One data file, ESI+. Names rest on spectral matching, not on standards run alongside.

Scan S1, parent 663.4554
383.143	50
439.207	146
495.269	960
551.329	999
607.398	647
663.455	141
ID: Putatively Tris(2,4-di-tert-butylphenyl)phosphate (C42H63O4P, [M+H]+): CC(C)(C)c1ccc(OP(=O)(Oc2ccc(C(C)(C)C)cc2C(C)(C)C)Oc2ccc(C(C)(C)C)cc2C(C)(C)C)c(C(C)(C)C)c1. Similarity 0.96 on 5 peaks. Retention 1743 s.
Peak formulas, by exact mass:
- m/z 383.143 C22H24O4P+
- m/z 439.207 C26H32O4P+
- m/z 495.269 C30H40O4P+
- m/z 551.329 C34H48O4P+
- m/z 663.455 C42H64O4P+ (precursor)

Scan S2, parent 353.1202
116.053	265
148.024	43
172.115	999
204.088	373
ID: Unassigned. Retention 1477 s.

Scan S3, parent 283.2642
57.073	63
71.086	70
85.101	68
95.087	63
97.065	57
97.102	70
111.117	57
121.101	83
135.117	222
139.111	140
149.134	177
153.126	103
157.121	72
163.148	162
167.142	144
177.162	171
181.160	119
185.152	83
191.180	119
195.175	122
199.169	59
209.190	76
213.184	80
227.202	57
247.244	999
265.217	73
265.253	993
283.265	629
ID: Composition C18H35O2+; not identified further. Retention 1469 s.
Peak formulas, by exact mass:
- m/z 71.086 C5H11+
- m/z 85.101 C6H13+
- m/z 95.087 C7H11+
- m/z 97.065 C6H9O+
- m/z 97.102 C7H13+
- m/z 111.117 C8H15+
- m/z 121.101 C9H13+
- m/z 135.117 C10H15+
- m/z 149.134 C11H17+
- m/z 181.160 C12H21O+
- m/z 195.175 C13H23O+ loss of C5H12O
- m/z 199.169 C12H23O2+ loss of C6H12
- m/z 209.190 C14H25O+ loss of C4H10O
- m/z 227.202 C14H27O2+ loss of C4H8
- m/z 247.244 C18H31+ loss of 2 H2O
- m/z 265.253 C18H33O+ loss of H2O
- m/z 283.265 C18H35O2+ (precursor)

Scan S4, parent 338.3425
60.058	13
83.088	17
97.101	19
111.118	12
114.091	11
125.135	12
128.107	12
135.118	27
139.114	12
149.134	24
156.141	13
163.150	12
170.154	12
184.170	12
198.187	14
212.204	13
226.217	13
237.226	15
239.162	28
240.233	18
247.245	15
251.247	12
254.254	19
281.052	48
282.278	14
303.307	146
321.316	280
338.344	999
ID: Composition C22H44NO+; not identified further. Class: Fatty Acyls. Retention 1532 s.
Peak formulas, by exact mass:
- m/z 97.101 C7H13+
- m/z 111.118 C8H15+
- m/z 114.091 C6H12NO+
- m/z 128.107 C7H14NO+
- m/z 135.118 C10H15+
- m/z 149.134 C11H17+
- m/z 163.150 C12H19+
- m/z 170.154 C10H20NO+
- m/z 184.170 C11H22NO+
- m/z 198.187 C12H24NO+
- m/z 226.217 C14H28NO+
- m/z 240.233 C15H30NO+ loss of C7H14
- m/z 282.278 C18H36NO+ loss of C4H8
- m/z 303.307 C22H39+ loss of H2O + NH3
- m/z 321.316 C22H41O+ loss of NH3
- m/z 338.344 C22H44NO+ (precursor)

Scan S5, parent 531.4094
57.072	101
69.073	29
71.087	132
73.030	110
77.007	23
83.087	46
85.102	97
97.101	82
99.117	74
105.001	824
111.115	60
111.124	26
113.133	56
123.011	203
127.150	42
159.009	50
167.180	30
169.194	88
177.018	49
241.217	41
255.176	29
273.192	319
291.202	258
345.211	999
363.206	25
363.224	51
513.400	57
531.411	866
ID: C30H58O5S, [M+H]+, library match (level 2). SMILES CCCCCCCCCCCCOC(=O)CCSCCC(=O)OCCCCCCC(O)CCCCC Branching and double-bond position are not determined by this spectrum. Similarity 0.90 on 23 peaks. Retention 1658 s.
Peak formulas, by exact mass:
- m/z 71.087 C5H11+
- m/z 73.030 C3H5O2+
- m/z 77.007 C2H5OS+
- m/z 83.087 C6H11+
- m/z 85.102 C6H13+
- m/z 97.101 C7H13+
- m/z 99.117 C7H15+
- m/z 105.001 C3H5O2S+
- m/z 113.133 C8H17+
- m/z 123.011 C3H7O3S+
- m/z 167.180 C12H23+
- m/z 241.217 C15H29O2+
- m/z 273.192 C15H29O2S+
- m/z 291.202 C15H31O3S+
- m/z 345.211 C18H33O4S+
- m/z 363.224 C18H35O5S+
- m/z 531.411 C30H59O5S+ (precursor)

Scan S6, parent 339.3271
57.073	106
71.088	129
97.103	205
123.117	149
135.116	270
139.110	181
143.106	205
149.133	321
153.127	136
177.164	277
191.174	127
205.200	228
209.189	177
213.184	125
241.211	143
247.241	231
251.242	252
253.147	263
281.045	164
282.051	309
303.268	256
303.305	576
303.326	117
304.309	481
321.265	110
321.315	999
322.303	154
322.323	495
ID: Composition C22H43O2+; not identified further. Retention 1584 s.
Peak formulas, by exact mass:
- m/z 97.103 C7H13+
- m/z 123.117 C9H15+
- m/z 135.116 C10H15+
- m/z 143.106 C8H15O2+
- m/z 149.133 C11H17+
- m/z 153.127 C10H17O+
- m/z 177.164 C13H21+
- m/z 209.189 C14H25O+
- m/z 303.305 C22H39+ loss of 2 H2O
- m/z 321.315 C22H41O+ loss of H2O

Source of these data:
Mass spectrometer: TripleTOF 5600
Study design: Aspergillus sydowii was grown at optimal (1 M) and saturated (5.13 M) NaCl to study the metabolome under hypersaline stress. Culture supernatants were compared with their matching salt media controls without the fungus.
Sample: method: TripleTOF 5600+ positive, Phenyl-Hexyl nanoLC; run type: blank
Project: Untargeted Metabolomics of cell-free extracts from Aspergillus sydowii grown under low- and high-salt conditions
Keywords: untargeted metabolomics, exometabolome, aspergillus
